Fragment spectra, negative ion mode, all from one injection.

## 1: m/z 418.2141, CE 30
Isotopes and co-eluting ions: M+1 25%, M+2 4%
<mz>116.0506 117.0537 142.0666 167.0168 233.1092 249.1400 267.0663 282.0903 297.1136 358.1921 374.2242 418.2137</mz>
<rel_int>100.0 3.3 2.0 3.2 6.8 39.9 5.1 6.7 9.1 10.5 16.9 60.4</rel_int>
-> Composition C25H28N3O3-; not identified further. Retention 561 s.
Annotated peaks: 116.0506 C8H6N-; 233.1092 C16H13N2-; 249.1400 C17H17N2-; 358.1921 C23H24N3O-; 374.2242 C24H28N3O-; 418.2137 precursor

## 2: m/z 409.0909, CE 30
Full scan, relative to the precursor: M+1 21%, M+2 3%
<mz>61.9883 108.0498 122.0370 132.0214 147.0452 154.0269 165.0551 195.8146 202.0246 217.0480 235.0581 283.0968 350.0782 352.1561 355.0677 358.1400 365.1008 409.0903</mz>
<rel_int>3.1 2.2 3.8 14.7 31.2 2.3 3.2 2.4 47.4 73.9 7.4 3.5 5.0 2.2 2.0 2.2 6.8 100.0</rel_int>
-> Ion C20H18NaO8-, likely [M+Na-2H]- of C20H20O8; structure open. This ion alone may not settle the call. Retention 563 s.
Annotated peaks: 147.0452 C9H7O2-; 165.0551 C9H9O3-; 202.0246 C9H7NaO4-•; 217.0480 C10H10NaO4-; 235.0581 C10H12NaO5-; 283.0968 C17H15O4-; 365.1008 C19H18NaO6-; 409.0903 precursor

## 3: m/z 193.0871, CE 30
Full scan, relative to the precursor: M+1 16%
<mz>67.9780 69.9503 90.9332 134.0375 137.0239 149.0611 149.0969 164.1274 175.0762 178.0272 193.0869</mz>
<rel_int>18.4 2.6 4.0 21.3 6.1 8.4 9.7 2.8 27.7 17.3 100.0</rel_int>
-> Ion C11H13O3-, likely [M-H]- of C11H14O3; structure open. Retention 565 s.
Annotated peaks: 134.0375 C8H6O2-•; 137.0239 C7H5O3-; 149.0611 C9H9O2-; 149.0969 C10H13O-; 175.0762 C11H11O2-; 193.0869 precursor

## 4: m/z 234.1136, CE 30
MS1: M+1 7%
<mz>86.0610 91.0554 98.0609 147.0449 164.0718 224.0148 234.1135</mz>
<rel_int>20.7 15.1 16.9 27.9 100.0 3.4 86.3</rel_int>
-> Composition C13H16NO3-; not identified further. Class: Carboxylic acids and derivatives. Retention 566 s.
Annotated peaks: 86.0610 C4H8NO-; 91.0554 C7H7-; 98.0609 C5H8NO-; 147.0449 C9H7O2-; 164.0718 C9H10NO2-; 234.1135 precursor

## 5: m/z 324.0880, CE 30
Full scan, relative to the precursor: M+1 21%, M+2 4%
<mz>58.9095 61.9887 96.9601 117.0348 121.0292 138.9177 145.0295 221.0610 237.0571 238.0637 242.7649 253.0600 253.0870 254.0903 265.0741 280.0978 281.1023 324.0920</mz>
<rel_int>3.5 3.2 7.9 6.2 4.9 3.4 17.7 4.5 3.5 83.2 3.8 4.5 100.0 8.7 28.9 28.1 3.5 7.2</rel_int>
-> Ion C18H14NO5-, likely [M-H]- of C18H15NO5; structure open. Retention 567 s.
Annotated peaks: 117.0348 C8H5O-; 121.0292 C7H5O2-; 145.0295 C9H5O2-; 221.0610 C15H9O2-; 238.0637 C15H10O3-•; 253.0870 C16H13O3-; 265.0741 C16H11NO3-•; 280.0978 C17H14NO3-

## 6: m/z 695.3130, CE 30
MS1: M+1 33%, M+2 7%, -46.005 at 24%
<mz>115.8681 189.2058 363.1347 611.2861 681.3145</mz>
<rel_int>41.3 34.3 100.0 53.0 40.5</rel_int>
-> Unassigned. Retention 572 s.

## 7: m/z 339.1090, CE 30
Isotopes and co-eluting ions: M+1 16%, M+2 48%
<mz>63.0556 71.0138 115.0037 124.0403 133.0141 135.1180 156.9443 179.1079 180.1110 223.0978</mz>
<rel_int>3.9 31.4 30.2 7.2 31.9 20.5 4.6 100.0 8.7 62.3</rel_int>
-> Ion C16H19O8-, likely [M-H]- of C16H20O8; structure open. Retention 573 s.
Annotated peaks: 71.0138 C3H3O2-; 115.0037 C4H3O4-; 133.0141 C4H5O5-; 135.1180 C10H15-; 179.1079 C11H15O2-; 223.0978 C12H15O4-

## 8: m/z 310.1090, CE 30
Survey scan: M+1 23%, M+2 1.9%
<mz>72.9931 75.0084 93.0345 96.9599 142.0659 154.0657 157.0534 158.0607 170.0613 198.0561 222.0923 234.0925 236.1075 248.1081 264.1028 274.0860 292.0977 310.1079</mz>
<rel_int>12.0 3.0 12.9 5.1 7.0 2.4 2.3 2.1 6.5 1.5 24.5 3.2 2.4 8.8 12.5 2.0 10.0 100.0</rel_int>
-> Composition C18H16NO4-; not identified further. Class: Indoles and derivatives. Retention 574 s.
Annotated peaks: 72.9931 C2HO3-; 75.0084 C2H3O3-; 93.0345 C6H5O-; 142.0659 C10H8N-; 154.0657 C11H8N-; 158.0607 C10H8NO-; 170.0613 C11H8NO-; 198.0561 C12H8NO2-; 222.0923 C15H12NO-; 234.0925 C16H12NO-; 236.1075 C16H14NO-; 248.1081 C17H14NO-; 264.1028 C17H14NO2-; 274.0860 C18H12NO2-; 292.0977 C18H14NO3-; 310.1079 precursor

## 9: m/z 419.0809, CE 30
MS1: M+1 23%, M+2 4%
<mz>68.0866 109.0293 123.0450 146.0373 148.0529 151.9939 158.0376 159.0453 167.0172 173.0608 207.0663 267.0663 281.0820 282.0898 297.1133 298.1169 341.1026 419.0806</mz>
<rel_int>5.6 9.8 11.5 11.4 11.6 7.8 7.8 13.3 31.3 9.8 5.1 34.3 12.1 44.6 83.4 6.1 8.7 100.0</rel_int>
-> Ion formula probably C20H19O8S-. Retention 578 s.
Annotated peaks: 109.0293 C6H5O2-; 123.0450 C7H7O2-; 146.0373 C9H6O2-•; 148.0529 C9H8O2-•; 159.0453 C10H7O2-; 167.0172 C8H7O2S-; 173.0608 C11H9O2-; 207.0663 C11H11O4-; 267.0663 C16H11O4-; 281.0820 C17H13O4-; 282.0898 C17H14O4-•; 297.1133 C18H17O4-; 341.1026 C19H17O6-; 419.0806 precursor

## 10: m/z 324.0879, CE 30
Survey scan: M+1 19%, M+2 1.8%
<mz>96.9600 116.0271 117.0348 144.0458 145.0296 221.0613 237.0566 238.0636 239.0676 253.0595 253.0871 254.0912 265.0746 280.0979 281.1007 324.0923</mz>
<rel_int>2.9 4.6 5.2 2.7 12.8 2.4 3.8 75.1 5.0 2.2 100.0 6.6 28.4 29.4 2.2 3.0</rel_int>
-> Ion C18H14NO5-, likely [M-H]- of C18H15NO5; structure open. Retention 588 s.
Annotated peaks: 117.0348 C8H5O-; 145.0296 C9H5O2-; 238.0636 C15H10O3-•; 253.0871 C16H13O3-; 265.0746 C16H11NO3-•; 280.0979 C17H14NO3-

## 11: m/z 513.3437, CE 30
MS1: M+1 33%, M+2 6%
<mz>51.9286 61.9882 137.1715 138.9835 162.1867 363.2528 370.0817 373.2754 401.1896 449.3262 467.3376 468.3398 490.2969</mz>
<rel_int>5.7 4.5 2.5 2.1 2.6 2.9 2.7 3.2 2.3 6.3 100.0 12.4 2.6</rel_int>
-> Composition C28H49O8-; not identified further. Retention 595 s.
Annotated peaks: 449.3262 C27H45O5-; 467.3376 C27H47O6-

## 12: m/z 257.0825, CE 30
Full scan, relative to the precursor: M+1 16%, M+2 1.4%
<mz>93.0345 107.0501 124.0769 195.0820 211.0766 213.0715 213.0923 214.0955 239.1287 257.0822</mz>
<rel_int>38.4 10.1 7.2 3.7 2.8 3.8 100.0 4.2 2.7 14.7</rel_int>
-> Ion C15H13O4-, likely [M-H]- of C15H14O4; structure open. Retention 607 s.
Structure candidates for C15H14O4 [M-H]-, most likely first: Lunularic acid, O=C(O)c1c(O)cccc1CCc1ccc(O)cc1: 12%; none of these: 88%
Annotated peaks: 93.0345 C6H5O-; 107.0501 C7H7O-; 213.0923 C14H13O2-; 257.0822 precursor

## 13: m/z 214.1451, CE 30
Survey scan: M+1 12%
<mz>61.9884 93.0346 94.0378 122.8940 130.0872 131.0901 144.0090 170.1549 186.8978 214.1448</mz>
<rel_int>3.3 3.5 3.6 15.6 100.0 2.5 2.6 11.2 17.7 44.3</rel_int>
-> Ion C11H20NO3-, likely [M-H]- of C11H21NO3; structure open. Class: Carboxylic acids and derivatives. Retention 610 s.
Annotated peaks: 130.0872 C6H12NO2-; 170.1549 C10H20NO-; 214.1448 precursor

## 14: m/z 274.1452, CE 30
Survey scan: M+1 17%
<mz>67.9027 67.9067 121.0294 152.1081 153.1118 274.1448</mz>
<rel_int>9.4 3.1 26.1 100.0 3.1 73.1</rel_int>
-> Composition C16H20NO3-; not identified further. Retention 610 s.
Annotated peaks: 121.0294 C7H5O2-; 152.1081 C9H14NO-; 274.1448 precursor

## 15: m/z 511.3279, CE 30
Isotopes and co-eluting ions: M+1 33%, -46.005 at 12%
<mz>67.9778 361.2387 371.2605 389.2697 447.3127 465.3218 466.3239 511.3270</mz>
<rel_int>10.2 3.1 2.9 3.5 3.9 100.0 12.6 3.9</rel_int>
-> Composition C28H47O8-; not identified further. Class: Steroids and steroid derivatives. Retention 617 s.
Annotated peaks: 465.3218 C27H45O6-; 511.3270 precursor

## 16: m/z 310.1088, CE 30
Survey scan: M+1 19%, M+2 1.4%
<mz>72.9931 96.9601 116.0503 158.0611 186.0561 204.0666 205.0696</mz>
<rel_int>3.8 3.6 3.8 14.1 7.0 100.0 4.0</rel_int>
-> Composition C18H16NO4-; not identified further. Class: Indoles and derivatives. Retention 632 s.
Annotated peaks: 158.0611 C10H8NO-; 186.0561 C11H8NO2-; 204.0666 C11H10NO3-

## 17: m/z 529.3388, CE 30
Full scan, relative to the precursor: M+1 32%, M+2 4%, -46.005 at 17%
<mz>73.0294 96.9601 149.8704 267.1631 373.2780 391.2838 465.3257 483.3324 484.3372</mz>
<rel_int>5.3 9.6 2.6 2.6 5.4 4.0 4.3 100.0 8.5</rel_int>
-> Composition C28H49O9-; not identified further. Class: Steroids and steroid derivatives. Retention 634 s.
Annotated peaks: 73.0294 C3H5O2-; 483.3324 C27H47O7-

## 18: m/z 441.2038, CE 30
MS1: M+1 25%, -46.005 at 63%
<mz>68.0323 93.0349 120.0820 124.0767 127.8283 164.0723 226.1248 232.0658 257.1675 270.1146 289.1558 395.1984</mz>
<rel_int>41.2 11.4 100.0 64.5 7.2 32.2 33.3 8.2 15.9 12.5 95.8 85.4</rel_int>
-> Composition C24H29N2O6-; not identified further. Class: Benzene and substituted derivatives. Retention 637 s.
Annotated peaks: 93.0349 C6H5O-; 120.0820 C8H10N-; 124.0767 C7H10NO-; 164.0723 C9H10NO2-; 289.1558 C16H21N2O3-; 395.1984 C23H27N2O4-

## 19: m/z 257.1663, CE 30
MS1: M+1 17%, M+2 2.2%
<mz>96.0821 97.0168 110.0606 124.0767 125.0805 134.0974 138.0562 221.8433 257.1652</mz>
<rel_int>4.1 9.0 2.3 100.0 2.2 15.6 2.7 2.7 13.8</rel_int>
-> Ion formula probably C16H21N2O-. Retention 642 s.
Annotated peaks: 96.0821 C6H10N-; 124.0767 C7H10NO-; 134.0974 C9H12N-; 257.1652 precursor

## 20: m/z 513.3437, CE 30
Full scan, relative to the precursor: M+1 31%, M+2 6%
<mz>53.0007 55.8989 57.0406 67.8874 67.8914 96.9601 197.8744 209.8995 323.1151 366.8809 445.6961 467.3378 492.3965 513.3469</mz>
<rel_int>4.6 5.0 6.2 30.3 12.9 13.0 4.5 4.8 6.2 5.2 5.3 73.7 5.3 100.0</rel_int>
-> No annotation. Retention 643 s.

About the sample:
MS platform: Thermo Scientific Q Exactive Plus
